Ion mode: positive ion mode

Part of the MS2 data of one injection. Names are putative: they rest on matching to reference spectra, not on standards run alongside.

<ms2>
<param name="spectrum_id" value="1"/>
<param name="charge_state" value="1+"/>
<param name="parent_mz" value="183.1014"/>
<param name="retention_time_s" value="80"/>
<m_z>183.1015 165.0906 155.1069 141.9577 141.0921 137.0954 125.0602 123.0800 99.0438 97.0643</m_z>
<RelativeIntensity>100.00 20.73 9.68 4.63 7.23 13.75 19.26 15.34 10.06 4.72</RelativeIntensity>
<label>"C10H15O3+ precursor" "C10H13O2+ (H2O lost)" "C9H15O2+ (CO lost)" "" "" "C9H13O+ (CH2O2 lost)" "C7H9O2+ (C3H6O lost)" "C8H11O+ (C2H4O2 lost)" "C5H7O2+ (C5H8O lost)" "C6H9O+ (C4H6O2 lost)"</label>
</ms2>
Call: Composition C10H15O3+; not identified further. Confidence 1.00.

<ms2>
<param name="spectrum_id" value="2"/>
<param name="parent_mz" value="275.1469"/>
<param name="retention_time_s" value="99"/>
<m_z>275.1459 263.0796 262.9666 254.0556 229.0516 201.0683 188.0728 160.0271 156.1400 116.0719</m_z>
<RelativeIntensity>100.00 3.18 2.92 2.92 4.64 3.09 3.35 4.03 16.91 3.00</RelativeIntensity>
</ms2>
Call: Unknown.

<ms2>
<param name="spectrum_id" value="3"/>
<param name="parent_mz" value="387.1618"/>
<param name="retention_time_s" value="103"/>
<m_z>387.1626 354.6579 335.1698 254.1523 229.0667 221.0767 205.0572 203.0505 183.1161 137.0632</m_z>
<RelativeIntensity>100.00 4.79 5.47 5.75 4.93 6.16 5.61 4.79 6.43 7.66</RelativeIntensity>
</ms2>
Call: Unknown.

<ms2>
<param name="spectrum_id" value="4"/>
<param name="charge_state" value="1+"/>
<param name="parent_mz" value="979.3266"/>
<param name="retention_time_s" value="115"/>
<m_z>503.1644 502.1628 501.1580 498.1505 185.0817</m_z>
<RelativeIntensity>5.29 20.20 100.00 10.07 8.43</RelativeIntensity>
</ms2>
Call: Composition C40H60NaO26+; not identified further. Confidence 0.97.

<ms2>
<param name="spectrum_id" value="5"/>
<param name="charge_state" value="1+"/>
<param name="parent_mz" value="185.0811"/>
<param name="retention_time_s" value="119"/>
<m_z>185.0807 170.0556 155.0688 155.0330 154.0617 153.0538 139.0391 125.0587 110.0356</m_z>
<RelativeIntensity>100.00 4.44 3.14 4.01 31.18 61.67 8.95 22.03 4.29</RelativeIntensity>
<label>"C9H13O4+ precursor" "" "" "C7H7O4+ (C2H6 lost)" "C8H10O3+•" "C8H9O3+ (CH4O lost)" "C7H7O3+ (C2H6O lost)" "C7H9O2+ (C2H4O2 lost)" ""</label>
</ms2>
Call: Neutral formula C9H12O4 ([M+H]+); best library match 3,4,5-Trimethoxyphenol, SMILES COc1cc(O)cc(OC)c1OC. Regioisomers cannot be ruled out by MS2.

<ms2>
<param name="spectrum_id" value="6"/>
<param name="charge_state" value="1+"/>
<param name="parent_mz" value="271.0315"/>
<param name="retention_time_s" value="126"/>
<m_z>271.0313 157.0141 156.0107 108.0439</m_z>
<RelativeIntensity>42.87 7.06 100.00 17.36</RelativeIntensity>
<label>"C9H11N4O2S2+ precursor" "" "C6H6NO2S+ from *S(=O)(=O)c1ccc(N)cc1" "C6H6NO+"</label>
</ms2>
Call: Level 2: sulfamethizole | C9H10N4O2S2 | [M+H]+ | c1cc(N)ccc1S(=O)(=O)Nc1nnc(C)s1

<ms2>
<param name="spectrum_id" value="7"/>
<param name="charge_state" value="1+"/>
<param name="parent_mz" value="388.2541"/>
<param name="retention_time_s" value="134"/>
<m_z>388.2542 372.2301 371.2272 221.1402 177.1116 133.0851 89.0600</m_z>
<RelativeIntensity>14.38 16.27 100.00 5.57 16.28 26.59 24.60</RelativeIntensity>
<label>"C16H38NO9+ precursor" "" "C16H35O9+ (NH3 lost)" "" "" "C6H13O3+ from *CCOCCOCCO" "C4H9O2+ from *CCOCCO"</label>
</ms2>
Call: Octaethylene glycol, OCCOCCOCCOCCOCCOCCOCCOCCO; C16H34O9, [M+NH4]+. No standard was run. Confidence 0.90.
Structure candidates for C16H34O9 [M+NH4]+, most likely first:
Octaethylene glycol, OCCOCCOCCOCCOCCOCCOCCOCCO (0.90)
not listed (0.10)

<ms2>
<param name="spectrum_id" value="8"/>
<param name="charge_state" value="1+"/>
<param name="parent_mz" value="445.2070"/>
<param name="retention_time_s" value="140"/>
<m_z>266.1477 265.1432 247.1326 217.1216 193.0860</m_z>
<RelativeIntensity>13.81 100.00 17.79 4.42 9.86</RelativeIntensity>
<label>"" "C15H21O4+" "C15H19O3+" "C14H17O2+" "C11H13O3+"</label>
</ms2>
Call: C21H32O10, [M+H]+, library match (level 2). SMILES CC(C=CC1(O)C2(C)COC1(C)CC(OC1OC(CO)C(O)C(O)C1O)C2)=CC(=O)O Stereochemistry is not determined.

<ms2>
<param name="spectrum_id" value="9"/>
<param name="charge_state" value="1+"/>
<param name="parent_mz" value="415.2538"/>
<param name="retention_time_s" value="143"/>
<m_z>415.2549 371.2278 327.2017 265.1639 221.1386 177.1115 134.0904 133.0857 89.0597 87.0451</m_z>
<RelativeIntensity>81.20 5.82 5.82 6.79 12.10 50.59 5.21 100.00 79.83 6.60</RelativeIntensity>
<label>"C18H39O10+ precursor" "C16H35O9+ (C2H4O lost)" "C14H31O8+ from *OCCOCCOCCOCCOCCOCCOCCO" "C12H25O6+ from *CCOCCOCCOCCOCCOCCO" "C10H21O5+ from *CCOCCOCCOCCOCCO" "" "" "C6H13O3+ from *CCOCCOCCO" "C4H9O2+ from *CCOCCO" ""</label>
</ms2>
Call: Neutral formula C18H38O10 ([M+H]+); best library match Nonaethylene glycol, SMILES OCCOCCOCCOCCOCCOCCOCCOCCOCCO. No standard was run, so an isomer is possible.

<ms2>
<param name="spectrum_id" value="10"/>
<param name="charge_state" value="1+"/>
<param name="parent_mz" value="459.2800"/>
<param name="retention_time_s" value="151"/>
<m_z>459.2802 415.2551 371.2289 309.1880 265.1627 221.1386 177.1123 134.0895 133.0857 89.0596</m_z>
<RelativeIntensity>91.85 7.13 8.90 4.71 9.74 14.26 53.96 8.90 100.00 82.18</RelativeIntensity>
<label>"C20H43O11+ precursor" "C18H39O10+ (C2H4O lost)" "" "" "" "C10H21O5+ from *CCOCCOCCOCCOCCO" "" "" "C6H13O3+ from *CCOCCOCCO" "C4H9O2+ from *CCOCCO"</label>
</ms2>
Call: Neutral formula C20H42O11 ([M+H]+); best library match decaethylene glycol, SMILES OCCOCCOCCOCCOCCOCCOCCOCCOCCOCCO.

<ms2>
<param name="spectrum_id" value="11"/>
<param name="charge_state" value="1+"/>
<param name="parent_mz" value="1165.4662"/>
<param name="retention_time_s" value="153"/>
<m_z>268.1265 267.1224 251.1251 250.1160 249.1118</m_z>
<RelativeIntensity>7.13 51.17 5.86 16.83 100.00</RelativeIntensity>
<label>"" "C14H19O5+" "" "" "C14H17O4+"</label>
</ms2>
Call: Composition C56H77O26+; not identified further. Confidence 1.00.
Structure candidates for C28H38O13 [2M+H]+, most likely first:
Lyoniresinol 9'-glucoside, COc1cc(C2c3c(cc(OC)c(O)c3OC)CC(CO)C2COC2OC(CO)C(O)C(O)C2O)cc(OC)c1O (0.30)
Lyoniresinol 9-glucoside, COc1cc(C2c3c(cc(OC)c(O)c3OC)CC(COC3OC(CO)C(O)C(O)C3O)C2CO)cc(OC)c1O (0.12)
COc1cc(C2c3c(cc(OC)c(OC)c3O)CC(COC3OC(CO)C(O)C(O)C3O)C2CO)cc(O)c1OC (0.03)
not listed (0.55)

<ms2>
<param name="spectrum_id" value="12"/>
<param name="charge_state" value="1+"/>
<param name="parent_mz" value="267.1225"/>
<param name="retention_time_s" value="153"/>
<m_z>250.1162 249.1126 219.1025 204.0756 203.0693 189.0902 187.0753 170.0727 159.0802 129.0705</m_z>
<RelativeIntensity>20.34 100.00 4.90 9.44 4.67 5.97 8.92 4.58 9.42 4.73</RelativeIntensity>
<label>"" "C14H17O4+ (H2O lost)" "" "" "C12H11O3+ (C2H8O2 lost)" "C12H13O2+ (C2H6O3 lost)" "C12H11O2+ (C2H8O3 lost)" "" "C11H11O+" "C10H9+"</label>
</ms2>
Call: C14H19O5+; most likely C14H18O5 as [M+H]+. No structure assigned. Confidence 0.92.

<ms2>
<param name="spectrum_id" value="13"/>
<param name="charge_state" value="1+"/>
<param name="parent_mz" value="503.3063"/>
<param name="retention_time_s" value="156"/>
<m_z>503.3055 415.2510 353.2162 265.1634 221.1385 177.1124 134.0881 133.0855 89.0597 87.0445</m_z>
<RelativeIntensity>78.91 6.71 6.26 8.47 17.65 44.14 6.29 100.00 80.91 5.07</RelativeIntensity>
<label>"C22H47O12+ precursor" "" "" "C12H25O6+ from *CCOCCOCCOCCOCCOCCO" "C10H21O5+ from *CCOCCOCCOCCOCCO" "" "" "C6H13O3+ from *CCOCCOCCO" "C4H9O2+ from *CCOCCO" "C4H7O2+"</label>
</ms2>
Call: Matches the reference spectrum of undecaethylene glycol. Formula C22H46O12, ion [M+H]+, structure O(CCOCCOCCO)CCOCCOCCOCCOCCOCCOCCOCCO. Regioisomers cannot be ruled out by MS2.

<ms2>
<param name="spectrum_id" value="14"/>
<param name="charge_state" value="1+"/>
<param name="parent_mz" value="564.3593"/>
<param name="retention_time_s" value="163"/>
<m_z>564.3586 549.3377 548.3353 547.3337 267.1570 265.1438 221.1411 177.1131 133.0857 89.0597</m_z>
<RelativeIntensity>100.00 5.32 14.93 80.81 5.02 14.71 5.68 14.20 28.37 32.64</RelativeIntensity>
<label>"C24H54NO13+ precursor" "" "" "C24H51O13+ (NH3 lost)" "" "" "" "" "C6H13O3+" "C4H9O2+"</label>
</ms2>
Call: C24H50O13, [M+NH4]+: dodecaethylene glycol or an isomer (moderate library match). OCCOCCOCCOCCOCCOCCOCCOCCOCCOCCOCCOCCO

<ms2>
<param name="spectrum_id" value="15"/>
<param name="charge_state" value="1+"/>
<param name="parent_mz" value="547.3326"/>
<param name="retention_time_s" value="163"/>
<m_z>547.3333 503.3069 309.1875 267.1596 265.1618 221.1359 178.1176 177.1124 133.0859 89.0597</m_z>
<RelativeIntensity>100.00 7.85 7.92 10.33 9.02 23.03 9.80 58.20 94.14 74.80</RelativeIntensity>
<label>"C24H51O13+ precursor" "C22H47O12+ (C2H4O lost)" "" "C15H23O4+" "" "" "" "" "C6H13O3+" "C4H9O2+"</label>
</ms2>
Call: Composition C24H51O13+; not identified further. Confidence 0.99.

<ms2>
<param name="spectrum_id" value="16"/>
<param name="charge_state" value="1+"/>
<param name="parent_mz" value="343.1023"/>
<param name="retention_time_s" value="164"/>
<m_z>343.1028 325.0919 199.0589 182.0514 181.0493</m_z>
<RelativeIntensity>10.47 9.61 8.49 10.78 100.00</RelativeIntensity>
<label>"C15H19O9+ precursor" "C15H17O8+ (H2O lost)" "C9H11O5+" "" "C9H9O4+"</label>
</ms2>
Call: Composition C15H19O9+; not identified further. Confidence 0.99.

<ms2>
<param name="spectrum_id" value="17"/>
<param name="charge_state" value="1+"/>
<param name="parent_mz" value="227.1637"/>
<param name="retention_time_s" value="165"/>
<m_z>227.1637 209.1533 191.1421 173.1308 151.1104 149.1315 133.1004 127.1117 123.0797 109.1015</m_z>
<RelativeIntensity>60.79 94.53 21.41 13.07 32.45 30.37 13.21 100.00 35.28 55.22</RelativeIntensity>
<label>"C13H23O3+ precursor" "C13H21O2+ (H2O lost)" "C13H19O+ (2 H2O lost)" "" "" "C11H17+ (C2H6O3 lost)" "C10H13+ (C3H10O3 lost)" "C8H15O+" "C8H11O+" "C8H13+"</label>
</ms2>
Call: Composition C13H23O3+; not identified further. Confidence 1.00.

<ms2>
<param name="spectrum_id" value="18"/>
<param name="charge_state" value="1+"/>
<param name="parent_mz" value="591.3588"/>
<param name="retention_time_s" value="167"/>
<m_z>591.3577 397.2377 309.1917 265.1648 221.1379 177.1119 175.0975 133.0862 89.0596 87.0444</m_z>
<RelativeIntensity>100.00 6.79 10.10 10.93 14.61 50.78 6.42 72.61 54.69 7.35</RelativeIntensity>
<label>"C26H55O14+ precursor" "" "" "C12H25O6+" "C10H21O5+" "" "" "C6H13O3+" "C4H9O2+" "C4H7O2+"</label>
</ms2>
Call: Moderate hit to HO-PEG13-OH, OCCOCCOCCOCCOCCOCCOCCOCCOCCOCCOCCOCCOCCO; C26H54O14 as [M+H]+. The formula is firmer than the structure.

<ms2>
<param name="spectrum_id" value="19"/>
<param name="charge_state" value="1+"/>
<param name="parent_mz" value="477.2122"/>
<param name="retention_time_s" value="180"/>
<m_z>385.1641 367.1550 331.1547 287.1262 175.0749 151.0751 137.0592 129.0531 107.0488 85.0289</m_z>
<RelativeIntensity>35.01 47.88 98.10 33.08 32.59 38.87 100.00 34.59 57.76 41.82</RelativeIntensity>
<label>"C22H25O6+ (C3H8O3 lost)" "C22H23O5+" "C19H23O5+" "C17H19O4+" "C11H11O2+" "C9H11O2+" "C8H9O2+" "" "C7H7O+" "C4H5O2+"</label>
</ms2>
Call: C25H33O9+; most likely C25H32O9 as [M+H]+. No structure assigned. Confidence 0.94.

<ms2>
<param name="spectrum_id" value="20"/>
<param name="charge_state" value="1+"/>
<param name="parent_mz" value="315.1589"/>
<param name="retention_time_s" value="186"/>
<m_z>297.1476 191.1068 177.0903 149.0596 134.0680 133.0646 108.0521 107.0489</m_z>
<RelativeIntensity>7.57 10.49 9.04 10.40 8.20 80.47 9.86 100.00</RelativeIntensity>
<label>"" "" "" "" "" "C9H9O+" "" "C7H7O+"</label>
</ms2>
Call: C19H22O4, [M+H]+: Platyphyllonol or an isomer (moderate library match). O=C(CCc1ccc(O)cc1)CC(O)CCc1ccc(O)cc1

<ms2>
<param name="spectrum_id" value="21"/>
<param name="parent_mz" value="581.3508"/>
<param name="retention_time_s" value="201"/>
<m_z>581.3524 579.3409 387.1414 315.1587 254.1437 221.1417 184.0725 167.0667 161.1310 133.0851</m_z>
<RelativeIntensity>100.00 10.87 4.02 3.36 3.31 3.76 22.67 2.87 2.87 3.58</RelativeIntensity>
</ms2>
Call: Unknown.

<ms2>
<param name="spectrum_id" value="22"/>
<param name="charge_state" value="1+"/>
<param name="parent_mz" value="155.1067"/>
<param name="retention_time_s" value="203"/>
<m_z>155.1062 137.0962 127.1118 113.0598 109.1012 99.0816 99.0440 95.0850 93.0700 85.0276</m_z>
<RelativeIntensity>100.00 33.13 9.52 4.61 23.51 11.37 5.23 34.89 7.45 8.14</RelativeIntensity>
<label>"C9H15O2+ precursor" "C9H13O+ (H2O lost)" "C8H15O+ (CO lost)" "C6H9O2+ (C3H6 lost)" "C8H13+ (CH2O2 lost)" "" "C5H7O2+ (C4H8 lost)" "C7H11+ (C2H4O2 lost)" "C7H9+ (C2H6O2 lost)" "C4H5O2+ (C5H10 lost)"</label>
</ms2>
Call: C9H15O2+; most likely C9H14O2 as [M+H]+. No structure assigned. Confidence 0.90.
Structure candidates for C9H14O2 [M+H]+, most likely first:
5-pent-1-enyloxolan-2-one, CCCC=CC1CCC(=O)O1 (0.14)
5-(3-methylbut-1-enyl)oxolan-2-one, CC(C)C=CC1CCC(=O)O1 (0.04)
not listed (0.82)

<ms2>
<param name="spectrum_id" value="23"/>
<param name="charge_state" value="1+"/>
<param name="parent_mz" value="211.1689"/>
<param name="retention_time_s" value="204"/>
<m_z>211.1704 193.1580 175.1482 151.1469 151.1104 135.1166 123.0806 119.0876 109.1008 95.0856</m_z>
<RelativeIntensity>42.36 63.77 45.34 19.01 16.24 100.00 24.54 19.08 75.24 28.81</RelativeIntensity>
<label>"C13H23O2+ precursor" "C13H21O+ (H2O lost)" "C13H19+ (2 H2O lost)" "" "" "C10H15+ (C3H8O2 lost)" "C8H11O+ (C5H12O lost)" "" "C8H13+" "C7H11+"</label>
</ms2>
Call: Composition C13H23O2+; not identified further. Confidence 1.00.

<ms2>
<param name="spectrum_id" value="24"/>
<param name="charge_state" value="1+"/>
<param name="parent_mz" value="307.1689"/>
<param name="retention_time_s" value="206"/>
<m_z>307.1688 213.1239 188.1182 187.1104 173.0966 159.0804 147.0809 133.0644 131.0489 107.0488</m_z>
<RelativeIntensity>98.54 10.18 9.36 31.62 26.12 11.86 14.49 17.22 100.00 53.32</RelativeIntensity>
<label>"C21H23O2+ precursor" "" "" "" "C12H13O+" "C11H11O+" "C10H11O+" "C9H9O+" "C9H7O+" "C7H7O+"</label>
</ms2>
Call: Composition C21H23O2+; not identified further. Confidence 0.98.

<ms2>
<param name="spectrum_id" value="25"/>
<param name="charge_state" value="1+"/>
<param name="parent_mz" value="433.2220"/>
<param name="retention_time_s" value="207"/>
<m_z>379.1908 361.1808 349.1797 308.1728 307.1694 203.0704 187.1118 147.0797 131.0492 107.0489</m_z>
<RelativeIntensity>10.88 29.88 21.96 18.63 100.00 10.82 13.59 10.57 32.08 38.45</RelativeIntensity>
<label>"C24H27O4+ (3 H2O lost)" "C24H25O3+ (H8O4 lost)" "C23H25O3+ (CH8O4 lost)" "" "C21H23O2+" "C12H11O3+" "C13H15O+" "C10H11O+" "C9H7O+" "C7H7O+"</label>
</ms2>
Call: C24H33O7+; most likely C24H32O7 as [M+H]+. No structure assigned. Confidence 0.99.

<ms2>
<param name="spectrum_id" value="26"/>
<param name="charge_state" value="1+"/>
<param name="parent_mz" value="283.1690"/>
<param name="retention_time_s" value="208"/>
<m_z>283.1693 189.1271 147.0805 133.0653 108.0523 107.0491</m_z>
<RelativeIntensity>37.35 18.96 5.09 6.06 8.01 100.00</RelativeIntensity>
<label>"C19H23O2+ precursor" "C13H17O+ (C6H6O lost)" "C10H11O+" "C9H9O+" "" "C7H7O+"</label>
</ms2>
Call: Composition C19H23O2+; not identified further. Confidence 1.00.

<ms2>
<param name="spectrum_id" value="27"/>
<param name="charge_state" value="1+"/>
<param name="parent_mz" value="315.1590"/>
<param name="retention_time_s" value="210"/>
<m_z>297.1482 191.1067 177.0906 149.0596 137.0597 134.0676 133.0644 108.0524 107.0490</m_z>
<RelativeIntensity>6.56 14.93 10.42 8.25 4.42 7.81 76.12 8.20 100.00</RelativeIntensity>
<label>"" "" "" "" "" "" "C9H9O+" "" "C7H7O+"</label>
</ms2>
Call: [M+H]+ of C19H22O4. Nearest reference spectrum Platyphyllonol, O=C(CCc1ccc(O)cc1)CC(O)CCc1ccc(O)cc1; the fit is partial, so an isomer is as likely.

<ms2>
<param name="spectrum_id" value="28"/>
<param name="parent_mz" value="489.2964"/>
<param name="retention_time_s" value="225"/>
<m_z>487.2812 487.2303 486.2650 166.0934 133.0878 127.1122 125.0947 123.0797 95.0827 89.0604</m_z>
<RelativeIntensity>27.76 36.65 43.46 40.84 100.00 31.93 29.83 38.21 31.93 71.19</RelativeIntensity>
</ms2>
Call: Unassigned.

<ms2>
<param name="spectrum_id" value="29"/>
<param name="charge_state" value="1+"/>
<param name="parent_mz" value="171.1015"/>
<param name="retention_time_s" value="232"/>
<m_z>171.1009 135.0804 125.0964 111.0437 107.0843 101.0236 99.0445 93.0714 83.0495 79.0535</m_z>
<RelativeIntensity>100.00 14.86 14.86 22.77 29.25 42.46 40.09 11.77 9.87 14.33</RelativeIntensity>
<label>"C9H15O3+ precursor" "C9H11O+ (2 H2O lost)" "C8H13O+ (CH2O2 lost)" "C6H7O2+ (C3H8O lost)" "" "C4H5O3+ (C5H10 lost)" "C5H7O2+ (C4H8O lost)" "" "C5H7O+ (C4H8O2 lost)" "C6H7+ (C3H8O3 lost)"</label>
</ms2>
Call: C9H15O3+; most likely C9H14O3 as [M+H]+. No structure assigned. Confidence 0.95.

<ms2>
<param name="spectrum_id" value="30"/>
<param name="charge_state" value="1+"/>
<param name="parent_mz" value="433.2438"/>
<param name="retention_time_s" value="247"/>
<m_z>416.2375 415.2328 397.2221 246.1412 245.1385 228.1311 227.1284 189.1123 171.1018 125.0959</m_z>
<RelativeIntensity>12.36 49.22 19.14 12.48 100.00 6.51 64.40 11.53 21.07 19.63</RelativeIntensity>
<label>"" "C21H35O8+ (H2O lost)" "C21H33O7+ (2 H2O lost)" "" "C12H21O5+" "" "C12H19O4+" "C9H17O4+" "C9H15O3+" "C8H13O+"</label>
</ms2>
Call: Best ion formula, uncertain: C21H37O9+.

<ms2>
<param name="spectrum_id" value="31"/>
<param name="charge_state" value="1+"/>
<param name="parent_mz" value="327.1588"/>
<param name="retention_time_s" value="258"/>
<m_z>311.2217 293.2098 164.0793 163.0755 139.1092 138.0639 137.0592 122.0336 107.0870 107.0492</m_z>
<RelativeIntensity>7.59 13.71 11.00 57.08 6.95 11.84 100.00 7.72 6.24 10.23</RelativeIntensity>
<label>"" "" "" "C10H11O2+" "" "" "C8H9O2+" "" "" "C7H7O+"</label>
</ms2>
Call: Composition C20H23O4+; not identified further. Confidence 1.00.
Structure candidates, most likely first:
COc1cc(CCC=CC(=O)CCc2ccc(O)cc2)ccc1O as [M+H]+ (0.06)
COc1cc(CCC(O)CC(=O)CCc2ccc(O)cc2)ccc1O as [M+H-H2O]+ (0.04)
not listed (0.90)

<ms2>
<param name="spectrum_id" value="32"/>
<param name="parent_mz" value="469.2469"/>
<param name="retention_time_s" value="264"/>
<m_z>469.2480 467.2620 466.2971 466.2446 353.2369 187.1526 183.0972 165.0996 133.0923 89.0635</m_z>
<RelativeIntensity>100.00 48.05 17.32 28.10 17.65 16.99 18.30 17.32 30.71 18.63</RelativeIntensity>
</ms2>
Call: Not annotated.

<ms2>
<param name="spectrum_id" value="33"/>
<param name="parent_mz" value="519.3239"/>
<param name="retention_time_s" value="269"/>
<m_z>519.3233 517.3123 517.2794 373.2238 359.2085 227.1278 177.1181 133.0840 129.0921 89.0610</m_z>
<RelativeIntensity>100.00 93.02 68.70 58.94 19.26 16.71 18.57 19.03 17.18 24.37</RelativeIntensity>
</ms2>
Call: Not annotated.

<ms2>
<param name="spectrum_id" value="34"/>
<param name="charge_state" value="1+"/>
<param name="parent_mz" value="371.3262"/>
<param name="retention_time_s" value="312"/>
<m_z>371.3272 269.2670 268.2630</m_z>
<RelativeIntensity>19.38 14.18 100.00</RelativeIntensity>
<label>"C21H43N2O3+ precursor" "" "C17H34NO+"</label>
</ms2>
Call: Composition C21H43N2O3+; not identified further. Class: Carboxylic acids and derivatives. Confidence 0.98.

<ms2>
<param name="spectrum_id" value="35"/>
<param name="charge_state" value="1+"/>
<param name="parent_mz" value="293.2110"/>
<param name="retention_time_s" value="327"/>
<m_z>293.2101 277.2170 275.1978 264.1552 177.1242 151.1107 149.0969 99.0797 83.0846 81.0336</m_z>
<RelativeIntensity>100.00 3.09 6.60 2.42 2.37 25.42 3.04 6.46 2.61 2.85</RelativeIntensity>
<label>"C18H29O3+ precursor" "" "" "" "" "C10H15O+" "C10H13O+" "C6H11O+" "C6H11+" "C5H5O+"</label>
</ms2>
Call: Composition C18H29O3+; not identified further. Confidence 0.98.
Structure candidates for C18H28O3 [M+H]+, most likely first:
12,13(S)-EOTrE, CCC=CCC1OC1=CC=CCCCCCCCC(=O)O (0.05)
not listed (0.95)

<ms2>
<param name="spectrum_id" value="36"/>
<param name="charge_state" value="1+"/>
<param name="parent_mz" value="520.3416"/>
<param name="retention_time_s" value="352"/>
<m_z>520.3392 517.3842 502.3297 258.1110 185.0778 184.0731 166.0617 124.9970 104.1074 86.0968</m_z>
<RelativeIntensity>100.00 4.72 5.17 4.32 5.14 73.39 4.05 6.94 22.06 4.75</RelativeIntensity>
<label>"C26H51NO7P+ precursor" "" "C26H49NO6P+ (H2O lost)" "" "" "C5H15NO4P+" "C5H13NO3P+" "" "C5H14NO+" "C5H12N+"</label>
</ms2>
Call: lysophosphatidylcholine; LPC 18:2; C26H50NO7P; [M+H]+.

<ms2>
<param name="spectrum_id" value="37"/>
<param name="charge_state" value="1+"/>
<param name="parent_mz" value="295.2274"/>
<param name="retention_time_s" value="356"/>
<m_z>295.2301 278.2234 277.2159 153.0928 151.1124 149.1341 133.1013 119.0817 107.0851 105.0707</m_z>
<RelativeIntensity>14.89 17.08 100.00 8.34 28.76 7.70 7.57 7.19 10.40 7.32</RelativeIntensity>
<label>"" "C18H30O2+•" "C18H29O2+ (H2O lost)" "" "C10H15O+" "" "C10H13+" "" "C8H11+" "C8H9+"</label>
</ms2>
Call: Composition C18H31O3+; not identified further. Confidence 1.00.

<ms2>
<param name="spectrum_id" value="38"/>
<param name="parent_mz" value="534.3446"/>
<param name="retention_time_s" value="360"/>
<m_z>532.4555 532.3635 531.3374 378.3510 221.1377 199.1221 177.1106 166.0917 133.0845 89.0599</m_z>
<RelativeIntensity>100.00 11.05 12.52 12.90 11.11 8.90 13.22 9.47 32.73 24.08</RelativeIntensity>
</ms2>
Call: No confident match or formula.
